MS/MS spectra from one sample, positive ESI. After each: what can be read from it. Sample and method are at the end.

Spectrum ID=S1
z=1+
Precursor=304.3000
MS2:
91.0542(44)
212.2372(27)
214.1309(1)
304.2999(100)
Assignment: Benzododecinium, CCCCCCCCCCCC[N+](C)(C)Cc1ccccc1 or a close isomer (C21H38N, [M]+). Class: Benzene and substituted derivatives. Elutes at 10.1 min.
Structure candidates for C21H38N [M]+, most likely first: Benzododecinium, CCCCCCCCCCCC[N+](C)(C)Cc1ccccc1 97% | something else 3%
Peak assignments: 304.2999 C21H38N+ (precursor) | 212.2372 C14H30N+ (loss of C7H8) | 91.0542 C7H7+

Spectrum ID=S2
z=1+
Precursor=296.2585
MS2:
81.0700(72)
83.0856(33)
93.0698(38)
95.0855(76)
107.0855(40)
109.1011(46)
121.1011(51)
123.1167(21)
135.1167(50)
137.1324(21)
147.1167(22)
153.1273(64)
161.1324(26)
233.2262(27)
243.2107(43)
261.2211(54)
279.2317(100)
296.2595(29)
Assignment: The ion is C18H34NO2+. Elutes at 10.3 min.
Peak assignments: 296.2595 C18H34NO2+ (precursor) | 279.2317 C18H31O2+ (loss of NH3) | 261.2211 C18H29O+ (loss of H2O + NH3) | 243.2107 C18H27+ (loss of 2 H2O + NH3) | 233.2262 C17H29+ (loss of CH5NO2) | 161.1324 C12H17+ | 153.1273 C10H17O+ | 147.1167 C11H15+ | 137.1324 C10H17+ | 135.1167 C10H15+ | 123.1167 C9H15+ | 109.1011 C8H13+ | 107.0855 C8H11+ | 95.0855 C7H11+ | 93.0698 C7H9+ | 83.0856 C6H11+ | 81.0700 C6H9+

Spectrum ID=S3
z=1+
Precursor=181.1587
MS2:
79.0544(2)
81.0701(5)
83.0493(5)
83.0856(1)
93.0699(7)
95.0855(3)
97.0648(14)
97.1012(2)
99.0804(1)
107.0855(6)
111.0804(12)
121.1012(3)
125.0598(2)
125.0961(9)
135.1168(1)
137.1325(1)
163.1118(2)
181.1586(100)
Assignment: The ion is C12H21O+. Elutes at 10.1 min.
Peak assignments: 181.1586 C12H21O+ (precursor) | 137.1325 C10H17+ (loss of C2H4O) | 135.1168 C10H15+ (loss of C2H6O) | 125.0961 C8H13O+ (loss of C4H8) | 111.0804 C7H11O+ (loss of C5H10) | 107.0855 C8H11+ (loss of C4H10O) | 99.0804 C6H11O+ (loss of C6H10) | 97.1012 C7H13+ (loss of C5H8O) | 97.0648 C6H9O+ (loss of C6H12) | 95.0855 C7H11+ (loss of C5H10O) | 93.0699 C7H9+ (loss of C5H12O) | 83.0856 C6H11+ (loss of C6H10O) | 83.0493 C5H7O+ (loss of C7H14) | 81.0701 C6H9+ | 79.0544 C6H7+

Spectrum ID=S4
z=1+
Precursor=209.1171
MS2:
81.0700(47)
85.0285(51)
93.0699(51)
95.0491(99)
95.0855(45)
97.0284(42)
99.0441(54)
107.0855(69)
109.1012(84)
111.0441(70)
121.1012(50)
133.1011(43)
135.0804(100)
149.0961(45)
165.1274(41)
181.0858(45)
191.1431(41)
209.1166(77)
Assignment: The ion is C12H17O3+. Elutes at 10.1 min.
Peak assignments: 209.1166 C12H17O3+ (precursor) | 181.0858 C10H13O3+ (loss of C2H4) | 165.1274 C11H17O+ (loss of CO2) | 149.0961 C10H13O+ (loss of C2H4O2) | 135.0804 C9H11O+ (loss of C3H6O2) | 133.1011 C10H13+ (loss of C2H4O3) | 111.0441 C6H7O2+ (loss of C6H10O) | 109.1012 C8H13+ | 107.0855 C8H11+ | 99.0441 C5H7O2+ | 97.0284 C5H5O2+ | 95.0855 C7H11+ | 95.0491 C6H7O+ | 93.0699 C7H9+ | 85.0285 C4H5O2+ | 81.0700 C6H9+

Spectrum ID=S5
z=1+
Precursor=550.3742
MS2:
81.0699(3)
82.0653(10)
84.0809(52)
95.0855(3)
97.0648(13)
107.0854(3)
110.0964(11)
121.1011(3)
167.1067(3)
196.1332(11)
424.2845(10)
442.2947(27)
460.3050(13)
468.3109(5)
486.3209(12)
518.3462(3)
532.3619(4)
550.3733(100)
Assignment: Level 4: C31H52NO7+. Elutes at 10.2 min.
Peak assignments: 550.3733 C31H52NO7+ (precursor) | 532.3619 C31H50NO6+ (loss of H2O) | 518.3462 C30H48NO6+ (loss of CH4O) | 486.3209 C29H44NO5+ (loss of C2H8O2) | 468.3109 C29H42NO4+ (loss of C2H10O3) | 460.3050 C27H42NO5+ (loss of C4H10O2) | 196.1332 C11H18NO2+ | 167.1067 C10H15O2+ | 110.0964 C7H12N+ | 107.0854 C8H11+ | 97.0648 C6H9O+ | 95.0855 C7H11+ | 84.0809 C5H10N+ | 82.0653 C5H8N+ | 81.0699 C6H9+

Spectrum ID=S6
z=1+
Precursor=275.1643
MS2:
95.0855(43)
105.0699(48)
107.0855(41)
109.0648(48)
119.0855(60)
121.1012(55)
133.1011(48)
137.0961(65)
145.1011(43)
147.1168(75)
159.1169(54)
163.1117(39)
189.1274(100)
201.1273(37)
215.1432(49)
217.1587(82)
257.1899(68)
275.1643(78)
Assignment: The ion is C17H23O3+. Elutes at 10.2 min.
Peak assignments: 275.1643 C17H23O3+ (precursor) | 217.1587 C15H21O+ (loss of C2H2O2) | 215.1432 C15H19O+ (loss of C2H4O2) | 201.1273 C14H17O+ (loss of C3H6O2) | 189.1274 C13H17O+ (loss of C4H6O2) | 163.1117 C11H15O+ | 159.1169 C12H15+ | 147.1168 C11H15+ | 145.1011 C11H13+ | 137.0961 C9H13O+ | 133.1011 C10H13+ | 119.0855 C9H11+ | 109.0648 C7H9O+ | 107.0855 C8H11+ | 105.0699 C8H9+ | 95.0855 C7H11+

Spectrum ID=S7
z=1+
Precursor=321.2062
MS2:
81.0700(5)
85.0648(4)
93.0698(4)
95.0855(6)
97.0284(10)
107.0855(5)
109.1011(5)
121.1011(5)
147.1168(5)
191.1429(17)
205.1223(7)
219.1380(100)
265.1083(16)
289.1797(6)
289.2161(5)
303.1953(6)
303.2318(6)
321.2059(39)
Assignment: Ion C19H29O4+, likely [M+H]+ of C19H28O4; structure open. Elutes at 10.1 min.
Peak assignments: 321.2059 C19H29O4+ (precursor) | 303.1953 C19H27O3+ (loss of H2O) | 289.1797 C18H25O3+ (loss of CH4O) | 219.1380 C14H19O2+ | 205.1223 C13H17O2+ | 191.1429 C13H19O+ | 147.1168 C11H15+ | 109.1011 C8H13+ | 107.0855 C8H11+ | 97.0284 C5H5O2+ | 95.0855 C7H11+ | 93.0698 C7H9+ | 85.0648 C5H9O+ | 81.0700 C6H9+

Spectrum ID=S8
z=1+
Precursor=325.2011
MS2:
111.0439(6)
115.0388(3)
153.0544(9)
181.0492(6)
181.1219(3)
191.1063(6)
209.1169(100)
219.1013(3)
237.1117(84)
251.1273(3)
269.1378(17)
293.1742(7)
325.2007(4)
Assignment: Ion C18H29O5+, likely [M+H]+ of C18H28O5; structure open. Elutes at 10.1 min.
Peak assignments: 325.2007 C18H29O5+ (precursor) | 293.1742 C17H25O4+ (loss of CH4O) | 269.1378 C14H21O5+ (loss of C4H8) | 237.1117 C13H17O4+ (loss of C5H12O) | 209.1169 C12H17O3+ | 191.1063 C12H15O2+ | 181.0492 C9H9O4+ | 153.0544 C8H9O3+ | 111.0439 C6H7O2+

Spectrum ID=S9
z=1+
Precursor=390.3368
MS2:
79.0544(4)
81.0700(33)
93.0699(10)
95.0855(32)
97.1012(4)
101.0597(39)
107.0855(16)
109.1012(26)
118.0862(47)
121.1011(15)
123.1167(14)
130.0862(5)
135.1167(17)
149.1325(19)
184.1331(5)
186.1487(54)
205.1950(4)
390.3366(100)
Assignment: Ion C25H44NO2+, likely [M+H]+ of C25H43NO2; structure open. Elutes at 10.1 min.
Peak assignments: 390.3366 C25H44NO2+ (precursor) | 205.1950 C15H25+ | 186.1487 C10H20NO2+ | 184.1331 C10H18NO2+ | 149.1325 C11H17+ | 135.1167 C10H15+ | 130.0862 C6H12NO2+ | 123.1167 C9H15+ | 118.0862 C5H12NO2+ | 109.1012 C8H13+ | 107.0855 C8H11+ | 101.0597 C5H9O2+ | 97.1012 C7H13+ | 95.0855 C7H11+ | 93.0699 C7H9+ | 81.0700 C6H9+ | 79.0544 C6H7+

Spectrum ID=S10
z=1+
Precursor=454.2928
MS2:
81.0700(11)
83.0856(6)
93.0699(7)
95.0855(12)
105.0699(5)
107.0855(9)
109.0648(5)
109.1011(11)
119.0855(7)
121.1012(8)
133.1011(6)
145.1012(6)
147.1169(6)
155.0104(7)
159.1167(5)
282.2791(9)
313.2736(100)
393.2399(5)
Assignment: lysophosphatidylethanolamine; LPE 16:0; C21H44NO7P; [M+H]+. The spectrum gives chain length, not branching or attachment site. Elutes at 10.2 min.
Peak assignments: 393.2399 C19H38O6P+ (loss of C2H7NO) | 313.2736 C19H37O3+ | 282.2791 C18H36NO+ | 159.1167 C12H15+ | 155.0104 C3H8O5P+ | 147.1169 C11H15+ | 145.1012 C11H13+ | 133.1011 C10H13+ | 119.0855 C9H11+ | 109.1011 C8H13+ | 109.0648 C7H9O+ | 107.0855 C8H11+ | 105.0699 C8H9+ | 95.0855 C7H11+ | 93.0699 C7H9+ | 83.0856 C6H11+ | 81.0700 C6H9+

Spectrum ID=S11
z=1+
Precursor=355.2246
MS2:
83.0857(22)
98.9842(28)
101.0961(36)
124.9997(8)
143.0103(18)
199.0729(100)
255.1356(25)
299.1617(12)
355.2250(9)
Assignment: Ion C16H36O6P+, likely [M+H]+ of C16H35O6P; structure open. Class: Organic phosphoric acids and derivatives. Elutes at 10.4 min.
Structure candidates for C16H35O6P [M+H]+, most likely first: CCCCOCCOP(=O)(OCCCC)OCCOCCCC (in silico) 22% | something else 78%
Peak assignments: 355.2250 C16H36O6P+ (precursor) | 299.1617 C12H28O6P+ (loss of C4H8) | 255.1356 C10H24O5P+ | 199.0729 C6H16O5P+ | 143.0103 C2H8O5P+ | 124.9997 C2H6O4P+ | 101.0961 C6H13O+ | 98.9842 H4O4P+ | 83.0857 C6H11+

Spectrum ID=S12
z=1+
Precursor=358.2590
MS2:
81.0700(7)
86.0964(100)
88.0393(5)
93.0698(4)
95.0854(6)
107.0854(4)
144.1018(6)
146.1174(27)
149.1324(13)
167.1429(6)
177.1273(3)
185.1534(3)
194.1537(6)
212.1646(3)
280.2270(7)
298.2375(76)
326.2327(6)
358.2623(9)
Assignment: The ion is C19H36NO5+. Elutes at 10.4 min.
Peak assignments: 358.2623 C19H36NO5+ (precursor) | 326.2327 C18H32NO4+ (loss of CH4O) | 298.2375 C17H32NO3+ (loss of C2H4O2) | 280.2270 C17H30NO2+ (loss of C2H6O3) | 194.1537 C12H20NO+ | 167.1429 C11H19O+ | 149.1324 C11H17+ | 146.1174 C7H16NO2+ | 144.1018 C7H14NO2+ | 95.0854 C7H11+ | 88.0393 C3H6NO2+ | 86.0964 C5H12N+ | 81.0700 C6H9+

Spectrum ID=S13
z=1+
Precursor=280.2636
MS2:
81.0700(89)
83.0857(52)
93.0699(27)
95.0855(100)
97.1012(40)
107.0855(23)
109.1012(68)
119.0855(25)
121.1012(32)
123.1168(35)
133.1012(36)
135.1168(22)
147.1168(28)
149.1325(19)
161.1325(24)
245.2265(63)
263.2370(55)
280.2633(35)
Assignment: The ion is C18H34NO+. Elutes at 10.2 min.
Peak assignments: 280.2633 C18H34NO+ (precursor) | 263.2370 C18H31O+ (loss of NH3) | 245.2265 C18H29+ (loss of H2O + NH3) | 149.1325 C11H17+ | 147.1168 C11H15+ | 135.1168 C10H15+ | 133.1012 C10H13+ | 123.1168 C9H15+ | 119.0855 C9H11+ | 109.1012 C8H13+ | 107.0855 C8H11+ | 97.1012 C7H13+ | 95.0855 C7H11+ | 93.0699 C7H9+ | 83.0857 C6H11+ | 81.0700 C6H9+

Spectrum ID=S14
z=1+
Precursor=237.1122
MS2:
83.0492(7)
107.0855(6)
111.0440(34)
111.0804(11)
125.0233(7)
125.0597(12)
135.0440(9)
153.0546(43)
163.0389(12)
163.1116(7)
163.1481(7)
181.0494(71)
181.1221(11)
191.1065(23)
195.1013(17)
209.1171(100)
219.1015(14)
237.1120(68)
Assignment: The ion is C13H17O4+. Elutes at 10.1 min.
Peak assignments: 237.1120 C13H17O4+ (precursor) | 219.1015 C13H15O3+ (loss of H2O) | 209.1171 C12H17O3+ (loss of CO) | 195.1013 C11H15O3+ (loss of C2H2O) | 191.1065 C12H15O2+ (loss of CH2O2) | 181.1221 C11H17O2+ (loss of C2O2) | 181.0494 C9H9O4+ (loss of C4H8) | 163.1116 C11H15O+ (loss of C2H2O3) | 163.0389 C9H7O3+ (loss of C4H10O) | 153.0546 C8H9O3+ (loss of C5H8O) | 135.0440 C8H7O2+ | 125.0597 C7H9O2+ | 125.0233 C6H5O3+ | 111.0804 C7H11O+ | 111.0440 C6H7O2+ | 107.0855 C8H11+ | 83.0492 C5H7O+

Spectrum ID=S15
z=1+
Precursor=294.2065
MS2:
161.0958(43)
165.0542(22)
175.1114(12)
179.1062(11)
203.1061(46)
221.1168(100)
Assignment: The ion is C17H28NO3+. Class: Benzene and substituted derivatives. Elutes at 10.4 min.
Peak assignments: 221.1168 C13H17O3+ (loss of C4H11N) | 179.1062 C11H15O2+ | 175.1114 C12H15O+ | 165.0542 C9H9O3+ | 161.0958 C11H13O+

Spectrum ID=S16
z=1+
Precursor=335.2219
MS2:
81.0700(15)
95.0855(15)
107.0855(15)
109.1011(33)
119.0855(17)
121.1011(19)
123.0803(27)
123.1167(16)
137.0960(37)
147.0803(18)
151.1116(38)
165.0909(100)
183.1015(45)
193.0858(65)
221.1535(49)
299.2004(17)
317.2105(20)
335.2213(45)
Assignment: The ion is C20H31O4+. Elutes at 10.0 min.
Peak assignments: 335.2213 C20H31O4+ (precursor) | 317.2105 C20H29O3+ (loss of H2O) | 299.2004 C20H27O2+ (loss of 2 H2O) | 221.1535 C14H21O2+ | 193.0858 C11H13O3+ | 183.1015 C10H15O3+ | 165.0909 C10H13O2+ | 151.1116 C10H15O+ | 147.0803 C10H11O+ | 137.0960 C9H13O+ | 123.1167 C9H15+ | 123.0803 C8H11O+ | 119.0855 C9H11+ | 109.1011 C8H13+ | 107.0855 C8H11+ | 95.0855 C7H11+ | 81.0700 C6H9+

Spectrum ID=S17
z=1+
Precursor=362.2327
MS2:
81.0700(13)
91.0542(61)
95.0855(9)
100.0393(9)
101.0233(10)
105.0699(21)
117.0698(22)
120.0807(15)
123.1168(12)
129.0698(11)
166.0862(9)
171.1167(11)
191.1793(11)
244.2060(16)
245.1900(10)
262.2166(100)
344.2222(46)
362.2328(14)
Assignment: Ion C21H32NO4+, likely [M+H]+ of C21H31NO4; structure open. Class: Fatty Acyls. Elutes at 10.0 min.
Peak assignments: 362.2328 C21H32NO4+ (precursor) | 344.2222 C21H30NO3+ (loss of H2O) | 262.2166 C17H28NO+ | 245.1900 C17H25O+ | 244.2060 C17H26N+ | 191.1793 C14H23+ | 171.1167 C13H15+ | 166.0862 C9H12NO2+ | 129.0698 C10H9+ | 123.1168 C9H15+ | 120.0807 C8H10N+ | 117.0698 C9H9+ | 105.0699 C8H9+ | 101.0233 C4H5O3+ | 100.0393 C4H6NO2+ | 95.0855 C7H11+ | 91.0542 C7H7+ | 81.0700 C6H9+

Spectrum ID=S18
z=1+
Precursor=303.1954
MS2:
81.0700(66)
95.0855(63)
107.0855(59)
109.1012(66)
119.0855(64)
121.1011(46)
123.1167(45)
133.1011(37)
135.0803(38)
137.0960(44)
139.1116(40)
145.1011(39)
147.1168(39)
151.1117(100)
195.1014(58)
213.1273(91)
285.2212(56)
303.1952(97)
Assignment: The ion is C19H27O3+. Elutes at 10.1 min.
Peak assignments: 303.1952 C19H27O3+ (precursor) | 213.1273 C15H17O+ (loss of C4H10O2) | 195.1014 C11H15O3+ | 151.1117 C10H15O+ | 147.1168 C11H15+ | 145.1011 C11H13+ | 139.1116 C9H15O+ | 137.0960 C9H13O+ | 135.0803 C9H11O+ | 133.1011 C10H13+ | 123.1167 C9H15+ | 119.0855 C9H11+ | 109.1012 C8H13+ | 107.0855 C8H11+ | 95.0855 C7H11+ | 81.0700 C6H9+

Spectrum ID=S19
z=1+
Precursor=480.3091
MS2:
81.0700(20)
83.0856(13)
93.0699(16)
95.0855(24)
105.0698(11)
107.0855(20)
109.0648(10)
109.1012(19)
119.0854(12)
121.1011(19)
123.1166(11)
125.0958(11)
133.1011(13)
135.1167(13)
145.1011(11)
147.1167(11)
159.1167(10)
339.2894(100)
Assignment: lysophosphatidylethanolamine; LPE 18:1; C23H46NO7P; [M+H]+. The chain is known only by its carbons and double bonds. Elutes at 10.3 min.
Peak assignments: 339.2894 C21H39O3+ | 159.1167 C12H15+ | 147.1167 C11H15+ | 145.1011 C11H13+ | 135.1167 C10H15+ | 133.1011 C10H13+ | 125.0958 C8H13O+ | 123.1166 C9H15+ | 119.0854 C9H11+ | 109.1012 C8H13+ | 109.0648 C7H9O+ | 107.0855 C8H11+ | 105.0698 C8H9+ | 95.0855 C7H11+ | 93.0699 C7H9+ | 83.0856 C6H11+ | 81.0700 C6H9+

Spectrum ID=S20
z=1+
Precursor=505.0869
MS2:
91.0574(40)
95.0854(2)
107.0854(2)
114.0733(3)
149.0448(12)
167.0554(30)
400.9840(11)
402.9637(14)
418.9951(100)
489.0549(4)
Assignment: Unknown. Elutes at 10.2 min.

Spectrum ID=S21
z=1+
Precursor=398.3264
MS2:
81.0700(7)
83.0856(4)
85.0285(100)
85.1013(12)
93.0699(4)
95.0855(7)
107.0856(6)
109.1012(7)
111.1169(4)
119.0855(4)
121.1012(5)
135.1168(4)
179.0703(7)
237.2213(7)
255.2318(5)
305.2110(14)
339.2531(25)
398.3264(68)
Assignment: Lipid: CAR 16:1 (C23H43NO4, [M+H]+). Double-bond position and branching are not determined. Elutes at 10.1 min.
Peak assignments: 398.3264 C23H44NO4+ (precursor) | 339.2531 C20H35O4+ (loss of C3H9N) | 255.2318 C16H31O2+ | 237.2213 C16H29O+ | 179.0703 C10H11O3+ | 109.1012 C8H13+ | 107.0856 C8H11+ | 95.0855 C7H11+ | 93.0699 C7H9+ | 85.1013 C6H13+ | 85.0285 C4H5O2+ | 83.0856 C6H11+ | 81.0700 C6H9+

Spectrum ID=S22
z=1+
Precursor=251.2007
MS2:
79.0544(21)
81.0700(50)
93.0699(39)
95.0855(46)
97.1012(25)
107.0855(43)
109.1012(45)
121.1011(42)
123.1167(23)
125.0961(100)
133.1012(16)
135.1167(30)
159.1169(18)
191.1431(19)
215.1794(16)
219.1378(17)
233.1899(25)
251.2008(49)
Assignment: The ion is C16H27O2+. Elutes at 10.2 min.
Peak assignments: 251.2008 C16H27O2+ (precursor) | 233.1899 C16H25O+ (loss of H2O) | 215.1794 C16H23+ (loss of 2 H2O) | 191.1431 C13H19O+ (loss of C3H8O) | 135.1167 C10H15+ | 133.1012 C10H13+ | 125.0961 C8H13O+ | 123.1167 C9H15+ | 109.1012 C8H13+ | 107.0855 C8H11+ | 97.1012 C7H13+ | 95.0855 C7H11+ | 93.0699 C7H9+ | 81.0700 C6H9+ | 79.0544 C6H7+

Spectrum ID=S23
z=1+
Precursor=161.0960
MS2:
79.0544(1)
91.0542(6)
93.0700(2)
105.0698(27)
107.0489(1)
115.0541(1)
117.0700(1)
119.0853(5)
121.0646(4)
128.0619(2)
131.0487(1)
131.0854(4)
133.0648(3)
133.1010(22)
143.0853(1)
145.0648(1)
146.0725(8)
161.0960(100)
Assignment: Level 3: related to the [M+H]+ ion of 4-Phenyl-3-buten-2-one, CC(=O)C=Cc1ccccc1, with +CH2 (+14.0157 Da). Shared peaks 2, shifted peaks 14. Ion C11H13O+, neutral C11H12O. Reads as one more CH2 (methylated form or homolog). The formula is firmer than the structure. Elutes at 10.4 min.
Peak assignments: 161.0960 C11H13O+ (precursor) | 146.0725 C10H10O+• | 145.0648 C10H9O+ (loss of CH4) | 143.0853 C11H11+ (loss of H2O) | 133.1010 C10H13+ (loss of CO) | 131.0854 C10H11+ (loss of CH2O) | 131.0487 C9H7O+ (loss of C2H6) | 121.0646 C8H9O+ (loss of C3H4) | 119.0853 C9H11+ (loss of C2H2O) | 117.0700 C9H9+ (loss of C2H4O) | 115.0541 C9H7+ (loss of C2H6O) | 107.0489 C7H7O+ (loss of C4H6) | 105.0698 C8H9+ (loss of C3H4O) | 93.0700 C7H9+ (loss of C4H4O) | 91.0542 C7H7+ (loss of C4H6O) | 79.0544 C6H7+ (loss of C5H6O)

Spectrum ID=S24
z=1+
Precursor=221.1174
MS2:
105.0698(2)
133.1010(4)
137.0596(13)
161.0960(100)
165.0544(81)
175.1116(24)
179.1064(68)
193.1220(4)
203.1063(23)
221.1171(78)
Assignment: The ion is C13H17O3+. Elutes at 10.4 min.
Peak assignments: 221.1171 C13H17O3+ (precursor) | 203.1063 C13H15O2+ (loss of H2O) | 193.1220 C12H17O2+ (loss of CO) | 179.1064 C11H15O2+ (loss of C2H2O) | 175.1116 C12H15O+ (loss of CH2O2) | 165.0544 C9H9O3+ (loss of C4H8) | 161.0960 C11H13O+ (loss of C2H4O2) | 137.0596 C8H9O2+ (loss of C5H8O)

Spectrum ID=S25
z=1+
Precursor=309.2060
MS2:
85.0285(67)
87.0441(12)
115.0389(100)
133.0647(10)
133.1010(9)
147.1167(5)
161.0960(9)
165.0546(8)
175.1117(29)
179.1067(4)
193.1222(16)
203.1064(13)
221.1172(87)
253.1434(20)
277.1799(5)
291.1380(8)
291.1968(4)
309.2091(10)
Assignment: The ion is C18H29O4+. Elutes at 10.3 min.
Peak assignments: 309.2091 C18H29O4+ (precursor) | 277.1799 C17H25O3+ (loss of CH4O) | 253.1434 C14H21O4+ (loss of C4H8) | 221.1172 C13H17O3+ (loss of C5H12O) | 193.1222 C12H17O2+ | 179.1067 C11H15O2+ | 175.1117 C12H15O+ | 165.0546 C9H9O3+ | 161.0960 C11H13O+ | 147.1167 C11H15+ | 133.1010 C10H13+ | 133.0647 C9H9O+ | 115.0389 C5H7O3+ | 87.0441 C4H7O2+ | 85.0285 C4H5O2+

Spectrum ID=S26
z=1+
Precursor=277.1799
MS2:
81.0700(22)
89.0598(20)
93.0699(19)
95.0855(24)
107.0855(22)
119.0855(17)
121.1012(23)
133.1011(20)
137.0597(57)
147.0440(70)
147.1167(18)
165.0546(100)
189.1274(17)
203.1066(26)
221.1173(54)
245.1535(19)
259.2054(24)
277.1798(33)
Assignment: The ion is C17H25O3+. Elutes at 10.0 min.
Peak assignments: 277.1798 C17H25O3+ (precursor) | 245.1535 C16H21O2+ (loss of CH4O) | 221.1173 C13H17O3+ (loss of C4H8) | 203.1066 C13H15O2+ (loss of C4H10O) | 189.1274 C13H17O+ (loss of C4H8O2) | 165.0546 C9H9O3+ | 147.1167 C11H15+ | 147.0440 C9H7O2+ | 137.0597 C8H9O2+ | 133.1011 C10H13+ | 119.0855 C9H11+ | 107.0855 C8H11+ | 95.0855 C7H11+ | 93.0699 C7H9+ | 81.0700 C6H9+

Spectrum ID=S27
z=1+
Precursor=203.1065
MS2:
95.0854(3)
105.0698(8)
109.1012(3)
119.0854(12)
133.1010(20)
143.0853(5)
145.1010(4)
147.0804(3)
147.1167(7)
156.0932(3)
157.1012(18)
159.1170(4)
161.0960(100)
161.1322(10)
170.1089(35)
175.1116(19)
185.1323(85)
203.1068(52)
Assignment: The ion is C13H15O2+. Elutes at 10.4 min.
Peak assignments: 203.1068 C13H15O2+ (precursor) | 175.1116 C12H15O+ (loss of CO) | 161.0960 C11H13O+ (loss of C2H2O) | 157.1012 C12H13+ (loss of CH2O2) | 147.1167 C11H15+ (loss of C2O2) | 143.0853 C11H11+ (loss of C2H4O2) | 133.1010 C10H13+ (loss of C3H2O2) | 119.0854 C9H11+ (loss of C4H4O2) | 105.0698 C8H9+ (loss of C5H6O2)

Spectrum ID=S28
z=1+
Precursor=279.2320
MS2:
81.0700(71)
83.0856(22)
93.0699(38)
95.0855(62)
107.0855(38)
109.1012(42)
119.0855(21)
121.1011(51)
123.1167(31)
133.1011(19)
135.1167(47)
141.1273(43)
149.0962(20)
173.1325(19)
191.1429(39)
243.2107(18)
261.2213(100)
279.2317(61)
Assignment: The ion is C18H31O2+. Elutes at 10.3 min.
Peak assignments: 279.2317 C18H31O2+ (precursor) | 261.2213 C18H29O+ (loss of H2O) | 243.2107 C18H27+ (loss of 2 H2O) | 191.1429 C13H19O+ (loss of C5H12O) | 149.0962 C10H13O+ | 141.1273 C9H17O+ | 135.1167 C10H15+ | 133.1011 C10H13+ | 123.1167 C9H15+ | 119.0855 C9H11+ | 109.1012 C8H13+ | 107.0855 C8H11+ | 95.0855 C7H11+ | 93.0699 C7H9+ | 83.0856 C6H11+ | 81.0700 C6H9+

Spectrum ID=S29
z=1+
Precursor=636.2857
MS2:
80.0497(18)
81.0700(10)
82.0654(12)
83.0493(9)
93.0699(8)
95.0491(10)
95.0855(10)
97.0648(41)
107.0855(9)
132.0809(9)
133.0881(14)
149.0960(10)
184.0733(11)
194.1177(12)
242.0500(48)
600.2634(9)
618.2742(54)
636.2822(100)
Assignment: Not annotated. Elutes at 10.2 min.

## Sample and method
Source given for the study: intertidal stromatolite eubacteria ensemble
Mass spectrometer: Q Exactive
Sample: method: C18 reverse phase, positive ESI, Q Exactive; site: S7; extract: methanol (100%); setting: stromatolite barrage pool; material: pool water (dissolved organic matter)
Dataset: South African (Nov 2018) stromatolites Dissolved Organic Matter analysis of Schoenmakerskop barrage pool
